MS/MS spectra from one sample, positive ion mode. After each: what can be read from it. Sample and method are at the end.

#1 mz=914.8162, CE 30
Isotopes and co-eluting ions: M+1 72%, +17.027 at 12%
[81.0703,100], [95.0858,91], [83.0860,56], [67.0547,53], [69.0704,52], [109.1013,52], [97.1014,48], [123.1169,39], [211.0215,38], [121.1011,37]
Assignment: Level 3: TG 55:4 | C58H104O6 | [M+NH4]+. RT 1237 s.
Assigned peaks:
123.1169 C9H15+
121.1011 C9H13+
109.1013 C8H13+
97.1014 C7H13+
95.0858 C7H11+
83.0860 C6H11+
81.0703 C6H9+
69.0704 C5H9+
67.0547 C5H7+

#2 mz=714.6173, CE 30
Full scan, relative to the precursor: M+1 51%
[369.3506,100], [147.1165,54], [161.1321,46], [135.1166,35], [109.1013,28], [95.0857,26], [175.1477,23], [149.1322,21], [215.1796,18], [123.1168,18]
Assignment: [M+NH4]+ of CE 22:6, C49H76O2 (rule-based lipid annotation). RT 1242 s.
Assigned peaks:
215.1796 C16H23+
175.1477 C13H19+
161.1321 C12H17+
149.1322 C11H17+
147.1165 C11H15+
135.1166 C10H15+
123.1168 C9H15+
109.1013 C8H13+
95.0857 C7H11+

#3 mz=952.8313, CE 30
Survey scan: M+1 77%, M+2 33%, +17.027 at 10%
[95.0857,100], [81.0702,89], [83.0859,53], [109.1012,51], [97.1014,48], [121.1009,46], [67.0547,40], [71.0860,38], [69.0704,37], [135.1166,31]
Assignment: Tentative composition C61H110NO6+. RT 1242 s.
Assigned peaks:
135.1166 C10H15+
121.1009 C9H13+
109.1012 C8H13+
97.1014 C7H13+
95.0857 C7H11+
83.0859 C6H11+
81.0702 C6H9+
71.0860 C5H11+
69.0704 C5H9+
67.0547 C5H7+

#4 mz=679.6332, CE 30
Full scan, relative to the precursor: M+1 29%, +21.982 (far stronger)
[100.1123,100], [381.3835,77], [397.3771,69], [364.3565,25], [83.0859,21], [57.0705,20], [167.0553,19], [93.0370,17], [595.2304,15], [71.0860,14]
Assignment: The ion is C42H83N2O4+. (p = 0.95). RT 1244 s.
Assigned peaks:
381.3835 C24H49N2O+
100.1123 C6H14N+
83.0859 C6H11+
71.0860 C5H11+
57.0705 C4H9+

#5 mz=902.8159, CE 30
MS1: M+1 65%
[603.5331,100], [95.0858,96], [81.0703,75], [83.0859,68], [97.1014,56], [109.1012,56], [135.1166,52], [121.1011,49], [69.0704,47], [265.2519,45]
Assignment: Lipid: TG 54:3 (C57H104O6, [M+NH4]+). Only the total of carbons and double bonds is known. RT 1244 s.
Assigned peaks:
135.1166 C10H15+
121.1011 C9H13+
109.1012 C8H13+
97.1014 C7H13+
95.0858 C7H11+
83.0859 C6H11+
81.0703 C6H9+
69.0704 C5H9+

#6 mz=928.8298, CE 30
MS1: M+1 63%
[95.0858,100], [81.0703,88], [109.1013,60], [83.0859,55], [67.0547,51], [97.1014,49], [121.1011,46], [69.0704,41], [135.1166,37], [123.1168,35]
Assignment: [M+NH4]+ of TG 56:4, C59H106O6 (rule-based lipid annotation). RT 1244 s.
Assigned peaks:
135.1166 C10H15+
123.1168 C9H15+
121.1011 C9H13+
109.1013 C8H13+
97.1014 C7H13+
95.0858 C7H11+
83.0859 C6H11+
81.0703 C6H9+
69.0704 C5H9+
67.0547 C5H7+

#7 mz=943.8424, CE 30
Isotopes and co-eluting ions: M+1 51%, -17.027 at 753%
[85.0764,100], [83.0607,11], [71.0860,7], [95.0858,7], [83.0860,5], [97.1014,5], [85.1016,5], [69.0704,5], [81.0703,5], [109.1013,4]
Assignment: The ion is C59H111N2O6+. Another ion of the same compound would help confirm this. (p = 0.97). RT 1246 s.
Assigned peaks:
109.1013 C8H13+
97.1014 C7H13+
95.0858 C7H11+
85.1016 C6H13+
85.0764 C4H9N2+
83.0860 C6H11+
83.0607 C4H7N2+
81.0703 C6H9+
71.0860 C5H11+
69.0704 C5H9+

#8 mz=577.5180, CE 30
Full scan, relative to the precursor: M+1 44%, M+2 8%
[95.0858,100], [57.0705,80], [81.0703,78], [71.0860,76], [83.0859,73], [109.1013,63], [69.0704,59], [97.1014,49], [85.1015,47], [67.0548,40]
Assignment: The ion is C37H69O4+. Likely class: Glycerolipids. (p = 1.00). RT 1247 s.
Assigned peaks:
109.1013 C8H13+
97.1014 C7H13+
95.0858 C7H11+
85.1015 C6H13+
83.0859 C6H11+
81.0703 C6H9+
71.0860 C5H11+
69.0704 C5H9+
67.0548 C5H7+
57.0705 C4H9+

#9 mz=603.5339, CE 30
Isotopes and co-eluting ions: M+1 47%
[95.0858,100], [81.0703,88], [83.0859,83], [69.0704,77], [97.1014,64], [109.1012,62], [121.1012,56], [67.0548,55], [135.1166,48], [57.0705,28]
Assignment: The ion is C39H71O4+. (p = 1.00) Possibly an in-source product of scan 5. RT 1247 s.
Assigned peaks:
135.1166 C10H15+
121.1012 C9H13+
109.1012 C8H13+
97.1014 C7H13+
95.0858 C7H11+
83.0859 C6H11+
81.0703 C6H9+
69.0704 C5H9+
67.0548 C5H7+
57.0705 C4H9+

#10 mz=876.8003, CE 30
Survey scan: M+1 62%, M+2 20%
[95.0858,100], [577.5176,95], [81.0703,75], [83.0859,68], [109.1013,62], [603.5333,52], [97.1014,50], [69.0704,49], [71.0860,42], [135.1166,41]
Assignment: Level 3: TG 52:2 | C55H102O6 | [M+NH4]+. Sum composition; the individual chains are not resolved. RT 1249 s.
Assigned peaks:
135.1166 C10H15+
109.1013 C8H13+
97.1014 C7H13+
95.0858 C7H11+
83.0859 C6H11+
81.0703 C6H9+
71.0860 C5H11+
69.0704 C5H9+

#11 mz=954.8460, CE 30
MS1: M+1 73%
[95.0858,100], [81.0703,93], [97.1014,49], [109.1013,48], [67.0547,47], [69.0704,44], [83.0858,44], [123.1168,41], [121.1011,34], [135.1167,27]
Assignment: Likely formula C61H108O6 ([M+NH4]+, ion C61H112NO6+). Likely class: Glycerolipids. (p = 0.94). RT 1252 s.
Assigned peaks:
135.1167 C10H15+
123.1168 C9H15+
121.1011 C9H13+
109.1013 C8H13+
97.1014 C7H13+
95.0858 C7H11+
83.0858 C6H11+
81.0703 C6H9+
69.0704 C5H9+
67.0547 C5H7+

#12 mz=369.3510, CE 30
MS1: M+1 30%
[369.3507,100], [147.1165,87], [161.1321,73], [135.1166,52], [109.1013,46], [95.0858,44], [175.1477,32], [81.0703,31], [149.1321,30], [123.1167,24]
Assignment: The ion is C27H45+. Likely class: Steroids and steroid derivatives. (p = 1.00). RT 1253 s.
Assigned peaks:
369.3507 C27H45+ (precursor)
175.1477 C13H19+ (loss of C14H26)
161.1321 C12H17+
149.1321 C11H17+
147.1165 C11H15+
135.1166 C10H15+
123.1167 C9H15+
109.1013 C8H13+
95.0858 C7H11+
81.0703 C6H9+

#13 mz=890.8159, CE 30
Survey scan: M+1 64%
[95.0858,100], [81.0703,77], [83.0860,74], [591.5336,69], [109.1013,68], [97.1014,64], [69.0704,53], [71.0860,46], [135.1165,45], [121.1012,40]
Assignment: Lipid: TG 53:2 (C56H104O6, [M+NH4]+). RT 1254 s.
Assigned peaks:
591.5336 C38H71O4+
135.1165 C10H15+
121.1012 C9H13+
109.1013 C8H13+
97.1014 C7H13+
95.0858 C7H11+
83.0860 C6H11+
81.0703 C6H9+
71.0860 C5H11+
69.0704 C5H9+

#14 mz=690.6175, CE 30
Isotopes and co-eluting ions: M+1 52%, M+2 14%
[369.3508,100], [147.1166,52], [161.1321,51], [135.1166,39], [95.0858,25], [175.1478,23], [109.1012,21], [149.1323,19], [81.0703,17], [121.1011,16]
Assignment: CE 20:4, C47H76O2, [M+NH4]+; cholesteryl ester by its class-specific fragments. RT 1257 s.
Assigned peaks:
175.1478 C13H19+
161.1321 C12H17+
149.1323 C11H17+
147.1166 C11H15+
135.1166 C10H15+
121.1011 C9H13+
109.1012 C8H13+
95.0858 C7H11+
81.0703 C6H9+

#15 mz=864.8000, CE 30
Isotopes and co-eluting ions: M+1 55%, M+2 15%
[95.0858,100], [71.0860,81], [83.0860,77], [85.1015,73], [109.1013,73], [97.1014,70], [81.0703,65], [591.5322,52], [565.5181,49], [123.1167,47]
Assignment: triacylglycerol; TG 51:1; C54H102O6; [M+NH4]+. Sum composition; the individual chains are not resolved. RT 1257 s.
Assigned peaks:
565.5181 C36H69O4+
123.1167 C9H15+
109.1013 C8H13+
97.1014 C7H13+
95.0858 C7H11+
85.1015 C6H13+
83.0860 C6H11+
81.0703 C6H9+
71.0860 C5H11+

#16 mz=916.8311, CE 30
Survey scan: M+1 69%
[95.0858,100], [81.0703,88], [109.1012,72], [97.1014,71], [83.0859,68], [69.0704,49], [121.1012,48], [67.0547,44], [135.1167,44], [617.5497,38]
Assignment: [M+NH4]+ of TG 55:3, C58H106O6 (rule-based lipid annotation). RT 1258 s.
Assigned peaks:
617.5497 C40H73O4+
135.1167 C10H15+
121.1012 C9H13+
109.1012 C8H13+
97.1014 C7H13+
95.0858 C7H11+
83.0859 C6H11+
81.0703 C6H9+
69.0704 C5H9+
67.0547 C5H7+

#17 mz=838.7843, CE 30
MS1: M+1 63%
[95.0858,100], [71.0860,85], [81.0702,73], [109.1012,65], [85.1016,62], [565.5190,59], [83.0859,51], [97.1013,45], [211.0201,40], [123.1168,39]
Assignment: Lipid: TG 49:0 (C52H100O6, [M+NH4]+). RT 1260 s.
Assigned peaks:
565.5190 C36H69O4+
123.1168 C9H15+
109.1012 C8H13+
97.1013 C7H13+
95.0858 C7H11+
85.1016 C6H13+
83.0859 C6H11+
81.0702 C6H9+
71.0860 C5H11+

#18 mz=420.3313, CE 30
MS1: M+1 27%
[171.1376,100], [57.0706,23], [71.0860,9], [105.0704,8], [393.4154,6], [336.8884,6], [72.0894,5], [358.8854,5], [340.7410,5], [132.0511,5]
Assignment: Likely formula C22H42O6 ([M+NH4]+, ion C22H46NO6+). (p = 0.91). RT 1262 s.
Assigned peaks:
171.1376 C10H19O2+
105.0704 C8H9+
71.0860 C5H11+
57.0706 C4H9+
Possible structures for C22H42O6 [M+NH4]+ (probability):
Triethylene glycol bis(2-ethylhexanoate), CCCCC(CC)C(=O)OCCOCCOCCOC(=O)C(CC)CCCC (0.22)
not listed (0.78)

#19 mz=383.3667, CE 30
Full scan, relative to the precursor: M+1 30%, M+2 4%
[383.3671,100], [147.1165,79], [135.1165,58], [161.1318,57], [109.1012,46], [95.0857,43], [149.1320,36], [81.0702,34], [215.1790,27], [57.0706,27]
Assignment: The ion is C28H47+. (p = 1.00). RT 1264 s.
Assigned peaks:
383.3671 C28H47+ (precursor)
215.1790 C16H23+ (loss of C12H24)
161.1318 C12H17+
149.1320 C11H17+
147.1165 C11H15+
135.1165 C10H15+
109.1012 C8H13+
95.0857 C7H11+
81.0702 C6H9+
57.0706 C4H9+
Possible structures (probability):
Campesterol, CC(C)C(C)CCC(C)C1CCC2C3CC=C4CC(O)CCC4(C)C3CCC12C as [M+H-H2O]+ (0.26)
6alpha-hydroxycampestanol, CC(C)C(C)CCC(C)C1CCC2C3CC(O)C4CC(O)CCC4(C)C3CCC12C as [M+H-2H2O]+ (0.04)
not listed (0.70)

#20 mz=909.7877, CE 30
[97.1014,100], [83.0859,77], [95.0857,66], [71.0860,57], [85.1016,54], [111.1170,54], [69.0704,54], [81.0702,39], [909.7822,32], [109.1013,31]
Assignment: Tentative composition C57H106NaO6+. RT 1265 s.
Assigned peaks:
909.7822 C57H106NaO6+ (precursor)
111.1170 C8H15+
109.1013 C8H13+
97.1014 C7H13+
95.0857 C7H11+
85.1016 C6H13+
83.0859 C6H11+
81.0702 C6H9+
71.0860 C5H11+
69.0704 C5H9+

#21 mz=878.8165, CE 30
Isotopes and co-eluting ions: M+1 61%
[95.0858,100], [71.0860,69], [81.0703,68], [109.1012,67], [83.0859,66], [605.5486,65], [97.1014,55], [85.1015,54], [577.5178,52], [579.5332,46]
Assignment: Level 3: TG 52:1 | C55H104O6 | [M+NH4]+. RT 1270 s.
Assigned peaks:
109.1012 C8H13+
97.1014 C7H13+
95.0858 C7H11+
85.1015 C6H13+
83.0859 C6H11+
81.0703 C6H9+
71.0860 C5H11+

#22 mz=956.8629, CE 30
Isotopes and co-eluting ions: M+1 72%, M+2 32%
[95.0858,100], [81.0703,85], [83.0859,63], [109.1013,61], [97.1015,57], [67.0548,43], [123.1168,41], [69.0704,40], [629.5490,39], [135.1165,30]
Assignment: Lipid: TG 58:4 (C61H110O6, [M+NH4]+). RT 1273 s.
Assigned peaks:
135.1165 C10H15+
123.1168 C9H15+
109.1013 C8H13+
97.1015 C7H13+
95.0858 C7H11+
83.0859 C6H11+
81.0703 C6H9+
69.0704 C5H9+
67.0548 C5H7+

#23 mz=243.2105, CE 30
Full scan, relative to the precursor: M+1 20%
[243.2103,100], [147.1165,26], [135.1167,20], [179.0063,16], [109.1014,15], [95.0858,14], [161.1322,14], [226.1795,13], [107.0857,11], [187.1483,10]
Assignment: The ion is C18H27+. (p = 0.94). RT 1274 s.
Assigned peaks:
243.2103 C18H27+ (precursor)
187.1483 C14H19+ (loss of C4H8)
161.1322 C12H17+ (loss of C6H10)
147.1165 C11H15+ (loss of C7H12)
135.1167 C10H15+ (loss of C8H12)
109.1014 C8H13+ (loss of C10H14)
107.0857 C8H11+ (loss of C10H16)
95.0858 C7H11+ (loss of C11H16)

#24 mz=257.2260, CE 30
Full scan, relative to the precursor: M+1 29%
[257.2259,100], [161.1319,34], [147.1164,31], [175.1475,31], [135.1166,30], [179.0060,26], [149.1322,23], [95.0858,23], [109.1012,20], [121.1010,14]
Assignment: The ion is C19H29+. (p = 1.00). RT 1274 s.
Assigned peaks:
257.2259 C19H29+ (precursor)
175.1475 C13H19+ (loss of C6H10)
161.1319 C12H17+ (loss of C7H12)
149.1322 C11H17+ (loss of C8H12)
147.1164 C11H15+ (loss of C8H14)
135.1166 C10H15+ (loss of C9H14)
121.1010 C9H13+ (loss of C10H16)
109.1012 C8H13+ (loss of C11H16)
95.0858 C7H11+ (loss of C12H18)
Possible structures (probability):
Androstane-3,17-diol, CC12CCC3C(CCC4CC(O)CCC43C)C1CCC2O as [M+H-2H2O]+ (0.30)
Androstenol, CC12C=CCC1C1CCC3CC(O)CCC3(C)C1CC2 as [M+H-H2O]+ (0.11)
CC12CCCC=C1CCC1C2CCC2(C)C(O)CCC12 as [M+H-H2O]+ (0.09)
CC12CCCCC1=CCC1C2=CCC2(C)CCCC12 as [M+H]+ (0.04)
not listed (0.46)

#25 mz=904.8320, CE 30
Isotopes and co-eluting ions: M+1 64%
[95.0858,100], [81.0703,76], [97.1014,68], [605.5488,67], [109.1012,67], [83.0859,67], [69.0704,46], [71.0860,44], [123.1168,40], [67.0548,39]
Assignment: Level 3: TG 54:2 | C57H106O6 | [M+NH4]+. RT 1275 s.
Assigned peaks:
123.1168 C9H15+
109.1012 C8H13+
97.1014 C7H13+
95.0858 C7H11+
83.0859 C6H11+
81.0703 C6H9+
71.0860 C5H11+
69.0704 C5H9+
67.0548 C5H7+

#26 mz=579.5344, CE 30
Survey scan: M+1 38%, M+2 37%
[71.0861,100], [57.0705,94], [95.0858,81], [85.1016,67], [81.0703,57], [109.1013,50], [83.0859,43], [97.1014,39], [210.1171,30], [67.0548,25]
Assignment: The ion is C37H71O4+. Likely class: Glycerolipids. (p = 1.00). RT 1276 s.
Assigned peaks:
109.1013 C8H13+
97.1014 C7H13+
95.0858 C7H11+
85.1016 C6H13+
83.0859 C6H11+
81.0703 C6H9+
71.0861 C5H11+
67.0548 C5H7+
57.0705 C4H9+

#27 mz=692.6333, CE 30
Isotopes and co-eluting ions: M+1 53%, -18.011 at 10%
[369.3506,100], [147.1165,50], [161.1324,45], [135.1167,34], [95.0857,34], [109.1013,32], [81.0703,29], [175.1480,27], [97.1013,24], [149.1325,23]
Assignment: Fragments are those of a cholesteryl ester. Mass fits CE 20:3, C47H78O2, as [M+NH4]+. The chain is known only by its carbons and double bonds. RT 1278 s.
Assigned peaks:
175.1480 C13H19+
161.1324 C12H17+
149.1325 C11H17+
147.1165 C11H15+
135.1167 C10H15+
109.1013 C8H13+
97.1013 C7H13+
95.0857 C7H11+
81.0703 C6H9+

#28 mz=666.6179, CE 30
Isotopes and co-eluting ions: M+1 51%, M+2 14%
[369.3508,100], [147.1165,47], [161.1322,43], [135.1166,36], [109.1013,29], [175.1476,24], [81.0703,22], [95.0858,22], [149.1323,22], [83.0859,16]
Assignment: [M+NH4]+ of CE 18:2, C45H76O2 (rule-based lipid annotation). The chain is known only by its carbons and double bonds. RT 1279 s.
Assigned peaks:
369.3508 C27H45+
175.1476 C13H19+
161.1322 C12H17+
149.1323 C11H17+
147.1165 C11H15+
135.1166 C10H15+
109.1013 C8H13+
95.0858 C7H11+
83.0859 C6H11+
81.0703 C6H9+

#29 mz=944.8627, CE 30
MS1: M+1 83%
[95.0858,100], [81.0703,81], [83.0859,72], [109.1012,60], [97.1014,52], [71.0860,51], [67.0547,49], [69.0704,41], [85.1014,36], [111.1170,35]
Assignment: Likely formula C60H110O6 ([M+NH4]+, ion C60H114NO6+). Likely class: Glycerolipids. (p = 0.97). RT 1284 s.
Assigned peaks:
111.1170 C8H15+
109.1012 C8H13+
97.1014 C7H13+
95.0858 C7H11+
85.1014 C6H13+
83.0859 C6H11+
81.0703 C6H9+
71.0860 C5H11+
69.0704 C5H9+
67.0547 C5H7+

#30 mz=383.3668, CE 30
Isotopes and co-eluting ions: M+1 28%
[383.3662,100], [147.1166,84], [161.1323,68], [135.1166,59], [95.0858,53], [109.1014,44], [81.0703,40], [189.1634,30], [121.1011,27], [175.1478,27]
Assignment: The ion is C28H47+. Likely class: Steroids and steroid derivatives. (p = 1.00). RT 1285 s.
Assigned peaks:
383.3662 C28H47+ (precursor)
189.1634 C14H21+ (loss of C14H26)
175.1478 C13H19+
161.1323 C12H17+
147.1166 C11H15+
135.1166 C10H15+
121.1011 C9H13+
109.1014 C8H13+
95.0858 C7H11+
81.0703 C6H9+
Possible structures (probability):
Campesterol, CC(C)C(C)CCC(C)C1CCC2C3CC=C4CC(O)CCC4(C)C3CCC12C as [M+H-H2O]+ (0.26)
6alpha-hydroxycampestanol, CC(C)C(C)CCC(C)C1CCC2C3CC(O)C4CC(O)CCC4(C)C3CCC12C as [M+H-2H2O]+ (0.04)
not listed (0.70)

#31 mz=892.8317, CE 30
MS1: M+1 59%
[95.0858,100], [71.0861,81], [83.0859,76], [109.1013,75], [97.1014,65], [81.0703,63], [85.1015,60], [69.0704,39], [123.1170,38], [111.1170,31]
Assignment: Lipid: TG 53:1 (C56H106O6, [M+NH4]+). RT 1287 s.
Assigned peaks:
123.1170 C9H15+
111.1170 C8H15+
109.1013 C8H13+
97.1014 C7H13+
95.0858 C7H11+
85.1015 C6H13+
83.0859 C6H11+
81.0703 C6H9+
71.0861 C5H11+
69.0704 C5H9+

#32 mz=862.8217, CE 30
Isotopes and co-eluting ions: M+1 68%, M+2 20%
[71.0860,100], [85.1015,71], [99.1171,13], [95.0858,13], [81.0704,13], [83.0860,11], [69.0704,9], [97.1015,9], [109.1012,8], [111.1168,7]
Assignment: Tentative composition C55H108NO5+. RT 1294 s.
Assigned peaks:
111.1168 C8H15+
109.1012 C8H13+
99.1171 C7H15+
97.1015 C7H13+
95.0858 C7H11+
85.1015 C6H13+
83.0860 C6H11+
81.0704 C6H9+
71.0860 C5H11+
69.0704 C5H9+

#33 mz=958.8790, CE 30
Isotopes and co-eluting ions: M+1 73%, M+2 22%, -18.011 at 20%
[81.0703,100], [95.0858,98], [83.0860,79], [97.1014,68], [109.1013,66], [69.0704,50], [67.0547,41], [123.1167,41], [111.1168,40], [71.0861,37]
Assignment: Lipid: TG 58:3 (C61H112O6, [M+NH4]+). Only the total of carbons and double bonds is known. RT 1294 s.
Assigned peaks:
123.1167 C9H15+
111.1168 C8H15+
109.1013 C8H13+
97.1014 C7H13+
95.0858 C7H11+
83.0860 C6H11+
81.0703 C6H9+
71.0861 C5H11+
69.0704 C5H9+
67.0547 C5H7+

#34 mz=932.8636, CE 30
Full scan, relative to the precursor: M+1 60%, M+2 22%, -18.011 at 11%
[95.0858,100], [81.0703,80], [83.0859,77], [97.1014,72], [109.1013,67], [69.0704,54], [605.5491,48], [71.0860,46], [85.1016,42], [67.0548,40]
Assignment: Level 3: TG 56:2 | C59H110O6 | [M+NH4]+. Only the total of carbons and double bonds is known. RT 1296 s.
Assigned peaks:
605.5491 C39H73O4+
109.1013 C8H13+
97.1014 C7H13+
95.0858 C7H11+
85.1016 C6H13+
83.0859 C6H11+
81.0703 C6H9+
71.0860 C5H11+
69.0704 C5H9+
67.0548 C5H7+

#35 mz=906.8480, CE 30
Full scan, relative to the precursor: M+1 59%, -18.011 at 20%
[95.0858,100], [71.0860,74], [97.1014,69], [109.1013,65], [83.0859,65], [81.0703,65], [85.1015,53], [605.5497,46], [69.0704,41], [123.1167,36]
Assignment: Level 3: TG 54:1 | C57H108O6 | [M+NH4]+. Sum composition; the individual chains are not resolved. RT 1296 s.
Assigned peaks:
605.5497 C39H73O4+
123.1167 C9H15+
109.1013 C8H13+
97.1014 C7H13+
95.0858 C7H11+
85.1015 C6H13+
83.0859 C6H11+
81.0703 C6H9+
71.0860 C5H11+
69.0704 C5H9+

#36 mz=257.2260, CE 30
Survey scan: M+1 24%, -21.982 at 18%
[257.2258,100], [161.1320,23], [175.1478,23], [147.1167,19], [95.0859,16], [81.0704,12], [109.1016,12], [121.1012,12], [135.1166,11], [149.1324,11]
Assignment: The ion is C19H29+. (p = 1.00). RT 1300 s.
Assigned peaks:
257.2258 C19H29+ (precursor)
175.1478 C13H19+ (loss of C6H10)
161.1320 C12H17+ (loss of C7H12)
149.1324 C11H17+ (loss of C8H12)
147.1167 C11H15+ (loss of C8H14)
135.1166 C10H15+ (loss of C9H14)
121.1012 C9H13+ (loss of C10H16)
109.1016 C8H13+ (loss of C11H16)
95.0859 C7H11+ (loss of C12H18)
81.0704 C6H9+ (loss of C13H20)
Possible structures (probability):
Androstane-3,17-diol, CC12CCC3C(CCC4CC(O)CCC43C)C1CCC2O as [M+H-2H2O]+ (0.16)
CC12CCCC1C1CC=C3CC(O)CCC3(C)C1CC2 as [M+H-H2O]+ (0.09)
CC12CCCC=C1CCC1C2CCC2(C)C(O)CCC12 as [M+H-H2O]+ (0.09)
not listed (0.66)

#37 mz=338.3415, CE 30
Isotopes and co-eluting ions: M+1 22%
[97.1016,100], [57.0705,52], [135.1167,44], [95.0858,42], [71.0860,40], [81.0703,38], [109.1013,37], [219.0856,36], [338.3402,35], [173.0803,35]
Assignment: The ion is C22H44NO+. (p = 0.97). RT 1300 s.
Assigned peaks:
338.3402 C22H44NO+ (precursor)
135.1167 C10H15+
109.1013 C8H13+
97.1016 C7H13+
95.0858 C7H11+
81.0703 C6H9+
71.0860 C5H11+
57.0705 C4H9+

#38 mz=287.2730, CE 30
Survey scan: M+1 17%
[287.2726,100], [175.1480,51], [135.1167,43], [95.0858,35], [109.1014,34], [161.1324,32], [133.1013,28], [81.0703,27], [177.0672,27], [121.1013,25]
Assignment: The ion is C21H35+. (p = 0.99). RT 1302 s.
Assigned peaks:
287.2726 C21H35+ (precursor)
175.1480 C13H19+ (loss of C8H16)
161.1324 C12H17+ (loss of C9H18)
135.1167 C10H15+ (loss of C11H20)
133.1013 C10H13+ (loss of C11H22)
121.1013 C9H13+ (loss of C12H22)
109.1014 C8H13+ (loss of C13H22)
95.0858 C7H11+ (loss of C14H24)
81.0703 C6H9+

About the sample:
MS platform: Thermo Q Exactive HF-X Orbitrap
Run type: pooled QC
Method: reversed phase C30, polarity switching
This injection: material: Blood (plasma); sample source: Plasma VLDL Fraction; sec fraction: QC Pool
Title: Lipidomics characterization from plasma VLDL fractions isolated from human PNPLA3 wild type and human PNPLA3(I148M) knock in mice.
